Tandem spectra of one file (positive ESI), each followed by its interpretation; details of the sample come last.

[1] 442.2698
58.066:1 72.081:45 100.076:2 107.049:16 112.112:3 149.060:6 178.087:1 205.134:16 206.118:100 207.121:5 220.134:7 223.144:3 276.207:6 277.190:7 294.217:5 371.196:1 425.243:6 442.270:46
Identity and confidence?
Likely formula C25H35N3O4 ([M+H]+, ion C25H36N3O4+). Likely class: Phenols. tR 2.8 min.
Peaks:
442.270 C25H36N3O4+ (precursor)
425.243 C25H33N2O4+ loss of NH3
294.217 C16H28N3O2+
276.207 C16H26N3O+
220.134 C13H18NO2+
206.118 C12H16NO2+
205.134 C12H17N2O+
149.060 C9H9O2+
107.049 C7H7O+
72.081 C4H10N+
Ranked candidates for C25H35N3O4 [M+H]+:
NCCCCN(CCCNC(=O)CCc1ccc(O)cc1)C(=O)CCc1ccc(O)cc1 (in silico): 0.17
O=C(CCc1ccc(O)cc1)NCCCCNCCCNC(=O)CCc1ccc(O)cc1 (in silico): 0.03
not listed: 0.80

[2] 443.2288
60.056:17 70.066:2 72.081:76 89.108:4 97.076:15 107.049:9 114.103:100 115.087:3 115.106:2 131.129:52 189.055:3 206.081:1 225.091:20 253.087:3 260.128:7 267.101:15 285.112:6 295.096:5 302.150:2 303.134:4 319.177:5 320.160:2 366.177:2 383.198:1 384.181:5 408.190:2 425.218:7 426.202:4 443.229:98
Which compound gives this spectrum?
Likely formula C23H30N4O5 ([M+H]+, ion C23H31N4O5+). tR 3.1 min.
Peaks:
443.229 C23H31N4O5+ (precursor)
425.218 C23H29N4O4+ loss of H2O
384.181 C22H26NO5+ loss of CH5N3
319.177 C16H23N4O3+
295.096 C18H15O4+
285.112 C17H17O4+
267.101 C17H15O3+
260.128 C15H18NO3+
225.091 C15H13O2+
131.129 C5H15N4+
114.103 C5H12N3+
107.049 C7H7O+
97.076 C5H9N2+
72.081 C4H10N+

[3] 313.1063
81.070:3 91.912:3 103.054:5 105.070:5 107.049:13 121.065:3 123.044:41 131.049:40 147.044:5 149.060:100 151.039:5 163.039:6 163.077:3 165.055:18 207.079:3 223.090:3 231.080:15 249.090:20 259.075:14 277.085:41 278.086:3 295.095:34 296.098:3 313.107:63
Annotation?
Ion formula C18H17O5+; adduct and structure open. tR 3.3 min.
Peaks:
313.107 C18H17O5+ (precursor)
277.085 C18H13O3+ loss of 2 H2O
259.075 C18H11O2+ loss of 3 H2O
249.090 C17H13O2+ loss of CH2O2 + H2O
231.080 C17H11O+ loss of CH6O4
165.055 C9H9O3+
163.039 C9H7O3+
151.039 C8H7O3+
149.060 C9H9O2+
147.044 C9H7O2+
131.049 C9H7O+
123.044 C7H7O2+
107.049 C7H7O+
105.070 C8H9+
103.054 C8H7+

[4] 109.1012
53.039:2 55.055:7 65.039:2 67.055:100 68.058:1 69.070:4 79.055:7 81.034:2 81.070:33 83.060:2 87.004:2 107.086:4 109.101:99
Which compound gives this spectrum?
Ion formula C8H13+; adduct and structure open. tR 3.0 min.
Peaks:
109.101 C8H13+ (precursor)
81.070 C6H9+ loss of C2H4
79.055 C6H7+ loss of C2H6
67.055 C5H7+ loss of C3H6
55.055 C4H7+ loss of C4H6

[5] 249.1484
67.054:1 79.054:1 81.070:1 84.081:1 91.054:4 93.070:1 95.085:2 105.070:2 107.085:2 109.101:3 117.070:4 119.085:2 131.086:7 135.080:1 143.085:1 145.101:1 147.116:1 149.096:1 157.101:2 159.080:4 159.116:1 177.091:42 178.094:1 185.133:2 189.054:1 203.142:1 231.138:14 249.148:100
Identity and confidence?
Ion formula C15H21O3+; adduct and structure open. tR 3.1 min.
Peaks:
249.148 C15H21O3+ (precursor)
231.138 C15H19O2+ loss of H2O
177.091 C11H13O2+ loss of C4H8O
159.080 C11H11O+ loss of C4H10O2
157.101 C12H13+ loss of C3H8O3
131.086 C10H11+
119.085 C9H11+
117.070 C9H9+
109.101 C8H13+
107.085 C8H11+
105.070 C8H9+
91.054 C7H7+

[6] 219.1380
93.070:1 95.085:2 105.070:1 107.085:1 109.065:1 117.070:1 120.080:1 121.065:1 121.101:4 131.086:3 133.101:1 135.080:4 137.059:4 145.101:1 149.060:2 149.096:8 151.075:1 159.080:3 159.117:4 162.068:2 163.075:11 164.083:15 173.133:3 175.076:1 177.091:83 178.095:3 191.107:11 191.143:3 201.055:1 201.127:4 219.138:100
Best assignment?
Ion formula C14H19O2+; adduct and structure open. tR 3.3 min.
Peaks:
219.138 C14H19O2+ (precursor)
201.127 C14H17O+ loss of H2O
191.143 C13H19O+ loss of CO
191.107 C12H15O2+ loss of C2H4
177.091 C11H13O2+ loss of C3H6
173.133 C13H17+ loss of CH2O2
164.083 C10H12O2+•
163.075 C10H11O2+ loss of C4H8
159.117 C12H15+ loss of C2H4O2
149.096 C10H13O+ loss of C4H6O
137.059 C8H9O2+ loss of C6H10
135.080 C9H11O+ loss of C5H8O
121.101 C9H13+ loss of C5H6O2

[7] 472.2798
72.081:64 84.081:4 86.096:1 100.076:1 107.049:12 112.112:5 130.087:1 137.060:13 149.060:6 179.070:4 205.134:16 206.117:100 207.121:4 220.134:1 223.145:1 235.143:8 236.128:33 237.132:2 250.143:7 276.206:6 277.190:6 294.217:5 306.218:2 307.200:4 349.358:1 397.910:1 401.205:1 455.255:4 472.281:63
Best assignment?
Likely formula C26H37N3O5 ([M+H]+, ion C26H38N3O5+). Likely class: Phenols. tR 2.9 min.
Peaks:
472.281 C26H38N3O5+ (precursor)
294.217 C16H28N3O2+
277.190 C16H25N2O2+
276.206 C16H26N3O+
250.143 C14H20NO3+
236.128 C13H18NO3+
235.143 C13H19N2O2+
206.117 C12H16NO2+
205.134 C12H17N2O+
149.060 C9H9O2+
137.060 C8H9O2+
112.112 C7H14N+
107.049 C7H7O+
72.081 C4H10N+
Ranked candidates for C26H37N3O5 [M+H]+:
COc1cc(CCC(=O)NCCCN(CCCCN)C(=O)CCc2ccc(O)cc2)ccc1O (in silico): 0.12
COc1cc(CCC(=O)N(CCCCN)CCCNC(=O)CCc2ccc(O)cc2)ccc1O (in silico): 0.05
not listed: 0.83

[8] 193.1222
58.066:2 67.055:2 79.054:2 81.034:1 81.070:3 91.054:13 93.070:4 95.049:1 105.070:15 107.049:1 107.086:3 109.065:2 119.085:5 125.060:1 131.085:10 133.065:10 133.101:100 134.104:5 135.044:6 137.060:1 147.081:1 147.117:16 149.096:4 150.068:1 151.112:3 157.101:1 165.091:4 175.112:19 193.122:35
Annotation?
Ion formula C12H17O2+; adduct and structure open. tR 2.8 min.
Peaks:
193.122 C12H17O2+ (precursor)
175.112 C12H15O+ loss of H2O
165.091 C10H13O2+ loss of C2H4
149.096 C10H13O+ loss of C2H4O
147.117 C11H15+ loss of CH2O2
135.044 C8H7O2+ loss of C4H10
133.101 C10H13+ loss of C2H4O2
133.065 C9H9O+ loss of C3H8O
131.085 C10H11+ loss of C2H6O2
119.085 C9H11+ loss of C3H6O2
105.070 C8H9+ loss of C4H8O2
91.054 C7H7+

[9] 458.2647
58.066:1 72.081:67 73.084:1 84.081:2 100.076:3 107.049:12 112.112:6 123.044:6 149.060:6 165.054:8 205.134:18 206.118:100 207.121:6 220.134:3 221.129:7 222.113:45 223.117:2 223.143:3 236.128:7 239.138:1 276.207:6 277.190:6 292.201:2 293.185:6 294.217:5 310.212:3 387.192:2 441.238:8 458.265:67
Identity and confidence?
Likely formula C25H35N3O5 ([M+H]+, ion C25H36N3O5+). Likely class: Phenols. tR 2.6 min.
Peaks:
458.265 C25H36N3O5+ (precursor)
441.238 C25H33N2O5+ loss of NH3
294.217 C16H28N3O2+
293.185 C16H25N2O3+
277.190 C16H25N2O2+
276.207 C16H26N3O+
236.128 C13H18NO3+
222.113 C12H16NO3+
221.129 C12H17N2O2+
206.118 C12H16NO2+
205.134 C12H17N2O+
165.054 C9H9O3+
149.060 C9H9O2+
123.044 C7H7O2+
112.112 C7H14N+
107.049 C7H7O+
72.081 C4H10N+
Ranked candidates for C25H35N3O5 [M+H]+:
NCCCCN(CCCNC(=O)CCc1ccc(O)cc1)C(=O)CCc1ccc(O)c(O)c1 (in silico): 0.10
NCCCCN(CCCNC(=O)CCc1ccc(O)c(O)c1)C(=O)CCc1ccc(O)cc1 (in silico): 0.06
not listed: 0.84

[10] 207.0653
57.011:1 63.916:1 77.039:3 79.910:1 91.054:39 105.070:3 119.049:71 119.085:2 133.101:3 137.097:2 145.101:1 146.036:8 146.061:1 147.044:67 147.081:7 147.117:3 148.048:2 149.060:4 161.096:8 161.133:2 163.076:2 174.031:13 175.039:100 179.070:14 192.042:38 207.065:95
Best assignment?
[M+H-H2O]+, C11H12O5, COc1cc(C=CC(=O)O)cc(OC)c1O, Sinapic acid [level 2]. Compound class: Phenylpropanoids and polyketides / Cinnamic acids and derivatives. tR 3.0 min.
Peaks:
207.065 C11H11O4+ (precursor)
192.042 C10H8O4+•
179.070 C10H11O3+ loss of CO
175.039 C10H7O3+ loss of CH4O
174.031 C10H6O3+•
147.044 C9H7O2+ coumaroyl acylium
119.049 C8H7O+ loss of C3H4O3
91.054 C7H7+ benzyl/tropylium
77.039 C6H5+ phenyl

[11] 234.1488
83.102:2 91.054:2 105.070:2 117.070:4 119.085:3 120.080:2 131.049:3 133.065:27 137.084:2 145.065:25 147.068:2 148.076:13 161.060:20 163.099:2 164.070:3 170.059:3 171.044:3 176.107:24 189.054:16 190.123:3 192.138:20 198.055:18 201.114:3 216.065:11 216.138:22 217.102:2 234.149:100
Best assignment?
Ion formula C14H20NO2+; adduct and structure open. tR 2.7 min.
Peaks:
234.149 C14H20NO2+ (precursor)
216.138 C14H18NO+ loss of H2O
201.114 C13H15NO+•
192.138 C12H18NO+ loss of C2H2O
190.123 C12H16NO+ loss of C2H4O
176.107 C11H14NO+ loss of C3H6O
164.070 C9H10NO2+ loss of C5H10
161.060 C10H9O2+ loss of C4H11N
148.076 C9H10NO+ loss of C5H10O
145.065 C10H9O+ loss of C4H11NO
133.065 C9H9O+
131.049 C9H7O+
120.080 C8H10N+
119.085 C9H11+
117.070 C9H9+
105.070 C8H9+
91.054 C7H7+

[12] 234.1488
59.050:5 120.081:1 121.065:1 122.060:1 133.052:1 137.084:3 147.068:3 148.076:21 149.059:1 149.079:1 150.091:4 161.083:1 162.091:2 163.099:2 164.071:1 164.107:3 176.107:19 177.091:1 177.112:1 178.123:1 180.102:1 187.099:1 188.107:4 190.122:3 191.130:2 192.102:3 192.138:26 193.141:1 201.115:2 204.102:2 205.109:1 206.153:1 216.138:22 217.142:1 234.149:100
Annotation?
Ion formula C14H20NO2+; adduct and structure open. tR 3.3 min.
Peaks:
234.149 C14H20NO2+ (precursor)
216.138 C14H18NO+ loss of H2O
204.102 C12H14NO2+ loss of C2H6
192.138 C12H18NO+ loss of C2H2O
192.102 C11H14NO2+ loss of C3H6
190.122 C12H16NO+ loss of C2H4O
188.107 C12H14NO+ loss of C2H6O
178.123 C11H16NO+ loss of C3H4O
176.107 C11H14NO+ loss of C3H6O
164.107 C10H14NO+ loss of C4H6O
164.071 C9H10NO2+ loss of C5H10
162.091 C10H12NO+ loss of C4H8O
150.091 C9H12NO+ loss of C5H8O
148.076 C9H10NO+ loss of C5H10O
147.068 C9H9NO+•
137.084 C8H11NO+•
120.081 C8H10N+
59.050 C3H7O+

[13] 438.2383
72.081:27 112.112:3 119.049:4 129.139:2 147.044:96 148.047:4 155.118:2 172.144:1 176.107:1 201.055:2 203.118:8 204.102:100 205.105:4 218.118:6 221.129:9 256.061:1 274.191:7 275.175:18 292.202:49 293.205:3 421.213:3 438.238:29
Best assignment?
Tentative: Dicoumaroyl Spermidine (C25H31N3O4, [M+H]+), c1cc(C=CC(=O)NCCCNCCCCNC(=O)C=Cc2ccc(O)cc2)ccc1O, or a close isomer. Compound class: Benzene and substituted derivatives. tR 3.0 min.
Peaks:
438.238 C25H32N3O4+ (precursor)
421.213 C25H29N2O4+ loss of NH3
292.202 C16H26N3O2+
275.175 C16H23N2O2+
274.191 C16H24N3O+
221.129 C12H17N2O2+
204.102 C12H14NO2+
203.118 C12H15N2O+
172.144 C8H18N3O+
147.044 C9H7O2+
129.139 C7H17N2+
119.049 C8H7O+
72.081 C4H10N+

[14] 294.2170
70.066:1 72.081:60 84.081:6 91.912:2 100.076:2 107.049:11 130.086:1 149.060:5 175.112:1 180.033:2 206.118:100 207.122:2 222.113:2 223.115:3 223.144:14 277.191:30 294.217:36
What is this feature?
Likely formula C16H27N3O2 ([M+H]+, ion C16H28N3O2+). Likely class: Phenols. tR 2.7 min.
Peaks:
294.217 C16H28N3O2+ (precursor)
277.191 C16H25N2O2+ loss of NH3
223.144 C12H19N2O2+ loss of C4H9N
206.118 C12H16NO2+ loss of C4H12N2
149.060 C9H9O2+
107.049 C7H7O+
84.081 C5H10N+
72.081 C4H10N+
Ranked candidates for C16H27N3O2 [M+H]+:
NCCCCNCCCNC(=O)CCc1ccc(O)cc1 (in silico): 0.19
NCCCNCCCCNC(=O)CCc1ccc(O)cc1 (in silico): 0.05
not listed: 0.76

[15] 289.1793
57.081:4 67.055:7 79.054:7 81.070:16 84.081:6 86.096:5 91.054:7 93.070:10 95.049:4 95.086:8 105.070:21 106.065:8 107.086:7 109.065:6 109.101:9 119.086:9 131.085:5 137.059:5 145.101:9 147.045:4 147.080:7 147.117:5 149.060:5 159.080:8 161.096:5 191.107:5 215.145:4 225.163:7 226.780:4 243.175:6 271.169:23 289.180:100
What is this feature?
The ion is best explained as C18H25O3+. tR 3.3 min.
Peaks:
289.180 C18H25O3+ (precursor)
271.169 C18H23O2+ loss of H2O
243.175 C17H23O+ loss of CH2O2
191.107 C12H15O2+ loss of C6H10O
161.096 C11H13O+
159.080 C11H11O+
149.060 C9H9O2+
147.117 C11H15+
147.080 C10H11O+
145.101 C11H13+
137.059 C8H9O2+
131.085 C10H11+
119.086 C9H11+
109.101 C8H13+
109.065 C7H9O+
107.086 C8H11+
105.070 C8H9+
95.086 C7H11+
95.049 C6H7O+
93.070 C7H9+
91.054 C7H7+
81.070 C6H9+
79.054 C6H7+
67.055 C5H7+

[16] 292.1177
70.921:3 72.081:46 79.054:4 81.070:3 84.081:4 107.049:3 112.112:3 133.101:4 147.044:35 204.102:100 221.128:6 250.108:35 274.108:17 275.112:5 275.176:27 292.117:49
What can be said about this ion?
Ion formula C15H18NO5+; adduct and structure open. tR 2.8 min.
Peaks:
292.117 C15H18NO5+ (precursor)
274.108 C15H16NO4+ loss of H2O
250.108 C13H16NO4+ loss of C2H2O
204.102 C12H14NO2+ loss of C3H4O3
147.044 C9H7O2+
84.081 C5H10N+
72.081 C4H10N+

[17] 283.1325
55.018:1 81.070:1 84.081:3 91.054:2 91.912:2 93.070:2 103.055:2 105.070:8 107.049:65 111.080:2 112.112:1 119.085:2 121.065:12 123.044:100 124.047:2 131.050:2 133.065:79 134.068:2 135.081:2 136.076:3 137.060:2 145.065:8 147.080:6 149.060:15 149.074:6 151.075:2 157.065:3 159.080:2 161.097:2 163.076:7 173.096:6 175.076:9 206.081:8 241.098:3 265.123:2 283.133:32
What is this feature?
Ion formula C18H19O3+; adduct and structure open. tR 3.3 min.
Peaks:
283.133 C18H19O3+ (precursor)
175.076 C11H11O2+
173.096 C12H13O+
163.076 C10H11O2+
149.060 C9H9O2+
147.080 C10H11O+
145.065 C10H9O+
133.065 C9H9O+
123.044 C7H7O2+
121.065 C8H9O+
107.049 C7H7O+
105.070 C8H9+

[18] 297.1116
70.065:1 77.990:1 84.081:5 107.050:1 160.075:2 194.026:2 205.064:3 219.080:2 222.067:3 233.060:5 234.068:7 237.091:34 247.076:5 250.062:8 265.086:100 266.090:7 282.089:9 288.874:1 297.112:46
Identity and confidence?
Ion formula C18H17O4+; adduct and structure open. tR 3.1 min.
Peaks:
297.112 C18H17O4+ (precursor)
265.086 C17H13O3+ loss of CH4O
247.076 C17H11O2+ loss of CH6O2
237.091 C16H13O2+ loss of C2H4O2
233.060 C16H9O2+ loss of C2H8O2

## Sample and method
Source: Mus musculus
Instrument: Q Exactive
Material: feces
Time: day 62
Latitude and longitude as deposited: 40.10 N, 107.25 W
Treatment: vehicle (borate-buffered saline)
Method: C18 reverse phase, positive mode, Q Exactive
Social defeat: SD
Strain: C57BL/6N
Setting: normal light:dark cycle
Title: ONR Primary - Stool
Keywords: GNPS, stool, sleep, metabolomics
